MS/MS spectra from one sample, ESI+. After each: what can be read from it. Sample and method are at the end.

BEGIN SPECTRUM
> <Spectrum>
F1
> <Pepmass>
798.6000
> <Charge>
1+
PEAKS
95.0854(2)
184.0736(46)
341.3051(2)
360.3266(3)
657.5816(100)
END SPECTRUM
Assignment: Ion formula C45H85NO8P+; adduct and structure open. Estimated probability 0.99. Retention time: 1387 s.
Fragment ions: 657.5816 C43H77O4+ (C2H8NO4P lost); 184.0736 C5H15NO4P+

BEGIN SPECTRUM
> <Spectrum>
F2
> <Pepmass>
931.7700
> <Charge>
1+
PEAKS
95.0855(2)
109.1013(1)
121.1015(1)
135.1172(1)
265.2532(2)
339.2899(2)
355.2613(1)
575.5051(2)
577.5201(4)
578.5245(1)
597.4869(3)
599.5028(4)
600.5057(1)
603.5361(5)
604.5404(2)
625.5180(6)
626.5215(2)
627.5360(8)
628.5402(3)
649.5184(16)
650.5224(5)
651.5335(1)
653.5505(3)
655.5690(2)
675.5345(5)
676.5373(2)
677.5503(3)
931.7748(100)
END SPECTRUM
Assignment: C59H104NaO6+; most likely C59H104O6 as [M+Na]+. No structure assigned. Estimated probability 0.94. Retention time: 1682 s.
Fragment ions: 931.7748 C59H104NaO6+ precursor; 675.5345 C43H72NaO4+; 655.5690 C43H75O4+; 627.5360 C41H71O4+; 603.5361 C39H71O4+; 577.5201 C37H69O4+; 575.5051 C37H67O4+; 355.2613 C22H36NaO2+; 339.2899 C21H39O3+; 265.2532 C18H33O+; 135.1172 C10H15+; 121.1015 C9H13+; 109.1013 C8H13+; 95.0855 C7H11+

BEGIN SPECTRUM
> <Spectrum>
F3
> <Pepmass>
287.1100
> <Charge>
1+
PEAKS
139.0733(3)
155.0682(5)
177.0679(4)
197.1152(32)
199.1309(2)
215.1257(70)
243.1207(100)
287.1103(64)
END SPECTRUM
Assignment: C11H20NaO7+; most likely C11H20O7 as [M+Na]+. No structure assigned. Estimated probability 0.97. Retention time: 141 s.
Chance of each structure for C11H20O7 [M+Na]+: O=C(O)C(=O)OCCCOCCCOCCCO (in silico): 0.09; CC(O)COC(C)COC(C)COC(=O)C(=O)O (in silico): 0.07; none of these: 0.84
Fragment ions: 287.1103 C11H20NaO7+ precursor; 243.1207 C10H20NaO5+ (CO2 lost); 215.1257 C9H20NaO4+ (C2O3 lost); 197.1152 C9H18NaO3+ (C2H2O4 lost); 155.0682 C6H12NaO3+ (C5H8O4 lost)

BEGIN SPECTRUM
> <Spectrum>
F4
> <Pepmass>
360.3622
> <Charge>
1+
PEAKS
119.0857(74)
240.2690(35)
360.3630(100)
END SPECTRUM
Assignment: Ion formula C25H46N+; adduct and structure open. Estimated probability 1.00. Retention time: 499 s.
Fragment ions: 360.3630 C25H46N+ precursor; 240.2690 C16H34N+ (C9H12 lost); 119.0857 C9H11+

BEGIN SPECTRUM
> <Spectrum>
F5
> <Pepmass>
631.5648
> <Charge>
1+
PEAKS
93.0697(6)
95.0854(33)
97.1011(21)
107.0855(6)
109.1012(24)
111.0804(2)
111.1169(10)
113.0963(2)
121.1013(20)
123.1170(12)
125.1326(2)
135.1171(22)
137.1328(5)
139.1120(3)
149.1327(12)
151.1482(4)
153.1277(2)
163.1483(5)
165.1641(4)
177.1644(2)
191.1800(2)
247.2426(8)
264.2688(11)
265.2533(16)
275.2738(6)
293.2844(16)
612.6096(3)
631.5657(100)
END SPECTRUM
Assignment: Best ion formula, uncertain: C41H75O4+. Retention time: 1464 s.
Fragment ions: 631.5657 C41H75O4+ precursor; 293.2844 C20H37O+; 275.2738 C20H35+; 265.2533 C18H33O+; 247.2426 C18H31+; 191.1800 C14H23+; 177.1644 C13H21+; 165.1641 C12H21+; 163.1483 C12H19+; 153.1277 C10H17O+; 151.1482 C11H19+; 149.1327 C11H17+; 139.1120 C9H15O+; 137.1328 C10H17+; 135.1171 C10H15+; 125.1326 C9H17+; 123.1170 C9H15+; 121.1013 C9H13+; 113.0963 C7H13O+; 111.1169 C8H15+; 111.0804 C7H11O+; 109.1012 C8H13+; 107.0855 C8H11+; 97.1011 C7H13+; 95.0854 C7H11+; 93.0697 C7H9+

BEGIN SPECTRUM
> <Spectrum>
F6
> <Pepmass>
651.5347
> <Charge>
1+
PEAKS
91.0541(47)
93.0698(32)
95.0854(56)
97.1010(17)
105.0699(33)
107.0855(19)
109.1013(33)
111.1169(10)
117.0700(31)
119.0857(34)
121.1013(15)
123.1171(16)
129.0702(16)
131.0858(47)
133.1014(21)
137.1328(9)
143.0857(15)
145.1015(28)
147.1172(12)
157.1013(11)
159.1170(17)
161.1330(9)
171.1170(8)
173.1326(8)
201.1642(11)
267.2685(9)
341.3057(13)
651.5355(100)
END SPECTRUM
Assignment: Ion formula C43H71O4+; adduct and structure open. Estimated probability 0.97. Retention time: 1022 s.
Fragment ions: 651.5355 C43H71O4+ precursor; 341.3057 C21H41O3+; 267.2685 C18H35O+; 201.1642 C15H21+; 173.1326 C13H17+; 171.1170 C13H15+; 161.1330 C12H17+; 159.1170 C12H15+; 157.1013 C12H13+; 147.1172 C11H15+; 145.1015 C11H13+; 143.0857 C11H11+; 137.1328 C10H17+; 133.1014 C10H13+; 131.0858 C10H11+; 129.0702 C10H9+; 123.1171 C9H15+; 121.1013 C9H13+; 119.0857 C9H11+; 117.0700 C9H9+; 111.1169 C8H15+; 109.1013 C8H13+; 107.0855 C8H11+; 105.0699 C8H9+; 97.1010 C7H13+; 95.0854 C7H11+; 93.0698 C7H9+; 91.0541 C7H7+

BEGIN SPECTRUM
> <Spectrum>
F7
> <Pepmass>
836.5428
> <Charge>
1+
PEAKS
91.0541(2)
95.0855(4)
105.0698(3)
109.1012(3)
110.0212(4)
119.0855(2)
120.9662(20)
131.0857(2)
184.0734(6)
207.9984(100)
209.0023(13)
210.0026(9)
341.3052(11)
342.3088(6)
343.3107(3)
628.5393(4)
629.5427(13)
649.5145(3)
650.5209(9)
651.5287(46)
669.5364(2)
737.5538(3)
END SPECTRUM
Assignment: [M+H]+ of C46H78NO10P. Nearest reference: PS 40:6; the fit is partial. Sum composition; the individual chains are not resolved. Retention time: 1050 s.
Fragment ions: 341.3052 C21H41O3+; 184.0734 C5H15NO4P+; 131.0857 C10H11+; 119.0855 C9H11+; 109.1012 C8H13+; 105.0698 C8H9+; 95.0855 C7H11+; 91.0541 C7H7+

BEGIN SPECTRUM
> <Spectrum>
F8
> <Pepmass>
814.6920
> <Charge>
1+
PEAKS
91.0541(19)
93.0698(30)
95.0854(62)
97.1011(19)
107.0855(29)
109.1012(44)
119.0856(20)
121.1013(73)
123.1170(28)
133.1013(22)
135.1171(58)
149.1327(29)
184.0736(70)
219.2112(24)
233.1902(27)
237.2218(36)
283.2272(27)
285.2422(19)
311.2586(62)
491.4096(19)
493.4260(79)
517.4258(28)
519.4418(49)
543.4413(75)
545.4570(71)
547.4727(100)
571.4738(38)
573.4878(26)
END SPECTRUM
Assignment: [M+NH4]+ of TG 48:5, C51H88O6 (rule-based lipid annotation). Retention time: 1568 s.
Fragment ions: 573.4878 C37H65O4+; 571.4738 C37H63O4+; 547.4727 C35H63O4+; 545.4570 C35H61O4+; 543.4413 C35H59O4+; 519.4418 C33H59O4+; 517.4258 C33H57O4+; 493.4260 C31H57O4+; 491.4096 C31H55O4+; 311.2586 C19H35O3+; 285.2422 C17H33O3+; 283.2272 C17H31O3+; 237.2218 C16H29O+; 233.1902 C16H25O+; 219.2112 C16H27+; 149.1327 C11H17+; 135.1171 C10H15+; 133.1013 C10H13+; 123.1170 C9H15+; 121.1013 C9H13+; 119.0856 C9H11+; 109.1012 C8H13+; 107.0855 C8H11+; 97.1011 C7H13+; 95.0854 C7H11+; 93.0698 C7H9+; 91.0541 C7H7+

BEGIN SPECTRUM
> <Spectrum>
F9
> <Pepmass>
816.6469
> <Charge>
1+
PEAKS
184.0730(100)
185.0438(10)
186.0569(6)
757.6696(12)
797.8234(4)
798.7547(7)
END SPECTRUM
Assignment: phosphatidylcholine; PC 38:1; C46H90NO8P; [M+H]+. Retention time: 1397 s.
Fragment ions: 185.0438 C8H9O5+; 184.0730 C5H15NO4P+

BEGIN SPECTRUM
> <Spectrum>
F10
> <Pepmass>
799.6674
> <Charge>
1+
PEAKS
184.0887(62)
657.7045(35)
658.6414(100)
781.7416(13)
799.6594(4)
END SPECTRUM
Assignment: Ion formula C46H92N2O6P+; adduct and structure open. Estimated probability 0.94. Retention time: 1387 s.
Fragment ions: 657.7045 C45H89N2+ (CH3O6P lost)

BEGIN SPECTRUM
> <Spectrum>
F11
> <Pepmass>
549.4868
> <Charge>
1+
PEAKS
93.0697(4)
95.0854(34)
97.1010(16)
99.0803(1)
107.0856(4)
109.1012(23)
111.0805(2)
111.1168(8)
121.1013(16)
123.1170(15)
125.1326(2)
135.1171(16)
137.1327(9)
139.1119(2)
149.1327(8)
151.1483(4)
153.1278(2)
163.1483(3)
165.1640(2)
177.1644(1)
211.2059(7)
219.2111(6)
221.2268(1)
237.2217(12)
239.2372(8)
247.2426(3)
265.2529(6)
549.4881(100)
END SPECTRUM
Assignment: C35H65O4+; most likely C35H66O5 as [M+H-H2O]+. No structure assigned. Class: Glycerolipids. Estimated probability 0.92. Retention time: 1334 s.
Fragment ions: 549.4881 C35H65O4+ precursor; 265.2529 C18H33O+; 247.2426 C18H31+; 239.2372 C16H31O+; 237.2217 C16H29O+; 221.2268 C16H29+; 219.2111 C16H27+; 211.2059 C14H27O+; 177.1644 C13H21+; 165.1640 C12H21+; 163.1483 C12H19+; 153.1278 C10H17O+; 151.1483 C11H19+; 149.1327 C11H17+; 139.1119 C9H15O+; 137.1327 C10H17+; 135.1171 C10H15+; 125.1326 C9H17+; 123.1170 C9H15+; 121.1013 C9H13+; 111.1168 C8H15+; 111.0805 C7H11O+; 109.1012 C8H13+; 107.0856 C8H11+; 97.1010 C7H13+; 95.0854 C7H11+; 93.0697 C7H9+

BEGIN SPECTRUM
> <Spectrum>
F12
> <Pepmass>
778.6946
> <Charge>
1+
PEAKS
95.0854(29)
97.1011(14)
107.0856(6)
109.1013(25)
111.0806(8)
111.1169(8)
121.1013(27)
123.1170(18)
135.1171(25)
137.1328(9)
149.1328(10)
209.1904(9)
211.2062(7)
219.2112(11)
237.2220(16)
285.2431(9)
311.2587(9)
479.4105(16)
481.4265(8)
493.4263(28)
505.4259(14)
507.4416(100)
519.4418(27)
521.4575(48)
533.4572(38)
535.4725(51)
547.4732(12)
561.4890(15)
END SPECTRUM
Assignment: [M+NH4]+ of TG 45:2, C48H88O6 (rule-based lipid annotation). Retention time: 1589 s.
Fragment ions: 561.4890 C36H65O4+; 547.4732 C35H63O4+; 535.4725 C34H63O4+; 533.4572 C34H61O4+; 521.4575 C33H61O4+; 519.4418 C33H59O4+; 507.4416 C32H59O4+; 505.4259 C32H57O4+; 493.4263 C31H57O4+; 481.4265 C30H57O4+; 479.4105 C30H55O4+; 311.2587 C19H35O3+; 285.2431 C17H33O3+; 237.2220 C16H29O+; 219.2112 C16H27+; 211.2062 C14H27O+; 209.1904 C14H25O+; 149.1328 C11H17+; 137.1328 C10H17+; 135.1171 C10H15+; 123.1170 C9H15+; 121.1013 C9H13+; 111.1169 C8H15+; 111.0806 C7H11O+; 109.1013 C8H13+; 107.0856 C8H11+; 97.1011 C7H13+; 95.0854 C7H11+

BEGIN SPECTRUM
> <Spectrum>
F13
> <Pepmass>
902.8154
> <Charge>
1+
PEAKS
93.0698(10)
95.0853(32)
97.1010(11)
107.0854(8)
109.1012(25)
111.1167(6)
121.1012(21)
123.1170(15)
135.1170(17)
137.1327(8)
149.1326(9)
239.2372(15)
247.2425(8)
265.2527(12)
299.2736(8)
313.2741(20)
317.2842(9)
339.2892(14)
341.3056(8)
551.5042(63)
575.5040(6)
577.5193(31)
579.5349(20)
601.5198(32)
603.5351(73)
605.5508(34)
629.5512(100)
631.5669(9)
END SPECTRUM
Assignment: Level 3: TG 54:3 | C57H104O6 | [M+NH4]+. Retention time: 1710 s.
Fragment ions: 631.5669 C41H75O4+; 629.5512 C41H73O4+; 605.5508 C39H73O4+; 603.5351 C39H71O4+; 601.5198 C39H69O4+; 579.5349 C37H71O4+; 577.5193 C37H69O4+; 575.5040 C37H67O4+; 551.5042 C35H67O4+; 341.3056 C21H41O3+; 339.2892 C21H39O3+; 317.2842 C22H37O+; 313.2741 C19H37O3+; 299.2736 C22H35+; 265.2527 C18H33O+; 247.2425 C18H31+; 239.2372 C16H31O+; 149.1326 C11H17+; 137.1327 C10H17+; 135.1170 C10H15+; 123.1170 C9H15+; 121.1012 C9H13+; 111.1167 C8H15+; 109.1012 C8H13+; 107.0854 C8H11+; 97.1010 C7H13+; 95.0853 C7H11+; 93.0698 C7H9+

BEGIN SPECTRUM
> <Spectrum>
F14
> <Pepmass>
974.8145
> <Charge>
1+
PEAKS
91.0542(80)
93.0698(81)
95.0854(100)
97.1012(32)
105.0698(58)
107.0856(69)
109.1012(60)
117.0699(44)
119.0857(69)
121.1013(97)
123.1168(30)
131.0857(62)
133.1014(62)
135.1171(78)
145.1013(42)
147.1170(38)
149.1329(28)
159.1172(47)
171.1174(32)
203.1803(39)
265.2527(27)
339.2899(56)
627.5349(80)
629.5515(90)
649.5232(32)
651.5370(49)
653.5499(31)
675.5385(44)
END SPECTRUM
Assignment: Ion formula C63H108NO6+; adduct and structure open. Estimated probability 1.00. Retention time: 1651 s.
Fragment ions: 675.5385 C45H71O4+; 653.5499 C43H73O4+; 651.5370 C43H71O4+; 629.5515 C41H73O4+; 627.5349 C41H71O4+; 339.2899 C21H39O3+; 265.2527 C18H33O+; 203.1803 C15H23+; 171.1174 C13H15+; 159.1172 C12H15+; 149.1329 C11H17+; 147.1170 C11H15+; 145.1013 C11H13+; 135.1171 C10H15+; 133.1014 C10H13+; 131.0857 C10H11+; 123.1168 C9H15+; 121.1013 C9H13+; 119.0857 C9H11+; 117.0699 C9H9+; 109.1012 C8H13+; 107.0856 C8H11+; 105.0698 C8H9+; 97.1012 C7H13+; 95.0854 C7H11+; 93.0698 C7H9+; 91.0542 C7H7+

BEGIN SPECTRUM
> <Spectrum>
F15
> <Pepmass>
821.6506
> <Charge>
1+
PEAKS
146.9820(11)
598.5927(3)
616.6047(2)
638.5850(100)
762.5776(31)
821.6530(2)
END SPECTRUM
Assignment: C46H91N2NaO6P+; most likely C46H91N2O6P as [M+Na]+. No structure assigned. Estimated probability 0.99. Retention time: 1371 s.
Fragment ions: 821.6530 C46H91N2NaO6P+ precursor; 762.5776 C43H82NNaO6P+ (C3H9N lost); 146.9820 C2H5NaO4P+

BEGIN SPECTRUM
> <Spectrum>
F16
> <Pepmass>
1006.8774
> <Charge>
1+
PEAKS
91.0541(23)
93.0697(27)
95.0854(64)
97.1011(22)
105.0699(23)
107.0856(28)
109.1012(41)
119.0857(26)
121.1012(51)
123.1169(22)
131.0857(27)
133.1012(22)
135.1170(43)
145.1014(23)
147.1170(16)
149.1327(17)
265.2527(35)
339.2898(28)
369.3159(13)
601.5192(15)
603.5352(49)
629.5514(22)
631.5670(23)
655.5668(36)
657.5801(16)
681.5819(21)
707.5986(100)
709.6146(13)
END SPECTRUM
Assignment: triacylglycerol; TG 62:7; C65H112O6; [M+NH4]+. Retention time: 1715 s.
Fragment ions: 709.6146 C47H81O4+; 707.5986 C47H79O4+; 681.5819 C45H77O4+; 657.5801 C43H77O4+; 655.5668 C43H75O4+; 631.5670 C41H75O4+; 629.5514 C41H73O4+; 603.5352 C39H71O4+; 601.5192 C39H69O4+; 369.3159 C26H41O+; 339.2898 C21H39O3+; 265.2527 C18H33O+; 149.1327 C11H17+; 147.1170 C11H15+; 145.1014 C11H13+; 135.1170 C10H15+; 133.1012 C10H13+; 131.0857 C10H11+; 123.1169 C9H15+; 121.1012 C9H13+; 119.0857 C9H11+; 109.1012 C8H13+; 107.0856 C8H11+; 105.0699 C8H9+; 97.1011 C7H13+; 95.0854 C7H11+; 93.0697 C7H9+; 91.0541 C7H7+

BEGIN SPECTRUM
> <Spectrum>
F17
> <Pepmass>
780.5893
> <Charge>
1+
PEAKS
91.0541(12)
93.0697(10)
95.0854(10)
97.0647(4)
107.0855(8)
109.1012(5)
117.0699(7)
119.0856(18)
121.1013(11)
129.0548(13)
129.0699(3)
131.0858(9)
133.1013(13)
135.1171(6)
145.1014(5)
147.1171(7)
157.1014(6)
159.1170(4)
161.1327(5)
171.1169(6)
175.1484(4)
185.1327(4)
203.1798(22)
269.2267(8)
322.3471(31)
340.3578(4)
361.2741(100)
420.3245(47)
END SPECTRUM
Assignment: Ion formula C45H83NO7P+; adduct and structure open. Class: Glycerophospholipids. Estimated probability 1.00. Retention time: 1394 s.
Fragment ions: 361.2741 C23H37O3+; 322.3471 C22H44N+; 269.2267 C20H29+; 203.1798 C15H23+; 185.1327 C14H17+; 175.1484 C13H19+; 171.1169 C13H15+; 161.1327 C12H17+; 157.1014 C12H13+; 147.1171 C11H15+; 145.1014 C11H13+; 135.1171 C10H15+; 133.1013 C10H13+; 131.0858 C10H11+; 129.0548 C6H9O3+; 121.1013 C9H13+; 119.0856 C9H11+; 117.0699 C9H9+; 109.1012 C8H13+; 107.0855 C8H11+; 97.0647 C6H9O+; 95.0854 C7H11+; 93.0697 C7H9+; 91.0541 C7H7+

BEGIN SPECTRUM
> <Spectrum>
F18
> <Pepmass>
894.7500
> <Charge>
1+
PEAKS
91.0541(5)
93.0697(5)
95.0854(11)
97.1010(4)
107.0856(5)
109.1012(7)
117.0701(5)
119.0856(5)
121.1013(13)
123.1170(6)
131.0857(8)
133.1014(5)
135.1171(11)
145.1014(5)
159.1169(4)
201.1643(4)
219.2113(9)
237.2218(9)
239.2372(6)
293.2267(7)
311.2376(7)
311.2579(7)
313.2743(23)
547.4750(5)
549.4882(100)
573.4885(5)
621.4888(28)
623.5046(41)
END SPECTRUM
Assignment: Lipid: TG 54:7 (C57H96O6, [M+NH4]+). Retention time: 1626 s.
Fragment ions: 623.5046 C41H67O4+; 621.4888 C41H65O4+; 573.4885 C37H65O4+; 549.4882 C35H65O4+; 313.2743 C19H37O3+; 311.2579 C19H35O3+; 311.2376 C22H31O+; 293.2267 C22H29+; 239.2372 C16H31O+; 237.2218 C16H29O+; 219.2113 C16H27+; 201.1643 C15H21+; 159.1169 C12H15+; 145.1014 C11H13+; 135.1171 C10H15+; 133.1014 C10H13+; 131.0857 C10H11+; 123.1170 C9H15+; 121.1013 C9H13+; 119.0856 C9H11+; 117.0701 C9H9+; 109.1012 C8H13+; 107.0856 C8H11+; 97.1010 C7H13+; 95.0854 C7H11+; 93.0697 C7H9+; 91.0541 C7H7+

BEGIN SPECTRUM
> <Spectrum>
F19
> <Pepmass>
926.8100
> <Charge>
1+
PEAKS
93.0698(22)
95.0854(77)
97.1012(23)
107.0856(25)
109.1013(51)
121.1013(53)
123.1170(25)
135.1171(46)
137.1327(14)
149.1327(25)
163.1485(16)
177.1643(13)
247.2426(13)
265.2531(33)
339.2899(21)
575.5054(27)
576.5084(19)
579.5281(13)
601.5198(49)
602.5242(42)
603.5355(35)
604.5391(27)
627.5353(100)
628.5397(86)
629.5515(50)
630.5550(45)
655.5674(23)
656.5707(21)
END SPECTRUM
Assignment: Best ion formula, uncertain: C59H108NO6+. Retention time: 1671 s.
Fragment ions: 655.5674 C43H75O4+; 629.5515 C41H73O4+; 627.5353 C41H71O4+; 603.5355 C39H71O4+; 601.5198 C39H69O4+; 575.5054 C37H67O4+; 339.2899 C21H39O3+; 265.2531 C18H33O+; 247.2426 C18H31+; 177.1643 C13H21+; 163.1485 C12H19+; 149.1327 C11H17+; 137.1327 C10H17+; 135.1171 C10H15+; 123.1170 C9H15+; 121.1013 C9H13+; 109.1013 C8H13+; 107.0856 C8H11+; 97.1012 C7H13+; 95.0854 C7H11+; 93.0698 C7H9+

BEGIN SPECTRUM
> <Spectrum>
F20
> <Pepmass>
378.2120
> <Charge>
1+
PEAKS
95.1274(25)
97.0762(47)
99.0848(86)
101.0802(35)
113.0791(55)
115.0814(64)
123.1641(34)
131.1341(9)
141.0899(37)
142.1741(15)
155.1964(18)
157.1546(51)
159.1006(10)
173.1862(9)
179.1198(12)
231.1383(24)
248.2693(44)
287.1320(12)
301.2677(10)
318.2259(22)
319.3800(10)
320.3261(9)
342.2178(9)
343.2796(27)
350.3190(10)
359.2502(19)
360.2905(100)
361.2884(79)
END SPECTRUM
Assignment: Unassigned. Retention time: 209 s.

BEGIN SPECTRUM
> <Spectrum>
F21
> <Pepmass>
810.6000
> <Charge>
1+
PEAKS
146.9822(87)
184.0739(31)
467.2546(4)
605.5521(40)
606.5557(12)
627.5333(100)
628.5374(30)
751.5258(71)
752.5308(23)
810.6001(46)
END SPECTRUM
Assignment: Ion formula C44H86NNaO8P+; adduct and structure open. Estimated probability 0.94. Retention time: 1331 s.
Fragment ions: 810.6001 C44H86NNaO8P+ precursor; 751.5258 C41H77NaO8P+ (C3H9N lost); 605.5521 C39H73O4+; 467.2546 C23H41NaO6P+; 146.9822 C2H5NaO4P+

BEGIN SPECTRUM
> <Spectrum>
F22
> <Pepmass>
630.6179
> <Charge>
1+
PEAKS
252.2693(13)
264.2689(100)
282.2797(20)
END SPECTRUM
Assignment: Head-group and chain ions give ceramide: Cer 18:1;O2/24:1, C42H81NO3, [M+H-H2O]+. Double-bond positions are not determined. Retention time: 1474 s.
Fragment ions: 282.2797 C18H36NO+; 264.2689 C18H34N+; 252.2693 C17H34N+

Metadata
Species: Homo sapiens
Instrument: LTQ Orbitrap Velos
Preparation in this study: Lipids extracted from cell monolayers by chloroform/methanol (MPLEx); lipid phase analysed by LC-MS/MS on an LTQ Orbitrap Velos, positive mode.
Extract: chloroform/methanol lipid phase (MPLEx)
Material: hepatocarcinoma cell line cells
Treatment: mock infection (no virus)
Method: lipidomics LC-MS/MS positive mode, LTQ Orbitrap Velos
Time: 24 h
Data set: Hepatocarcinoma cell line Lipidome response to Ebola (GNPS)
Tags: omics, lipidomics, Ebola
Accession: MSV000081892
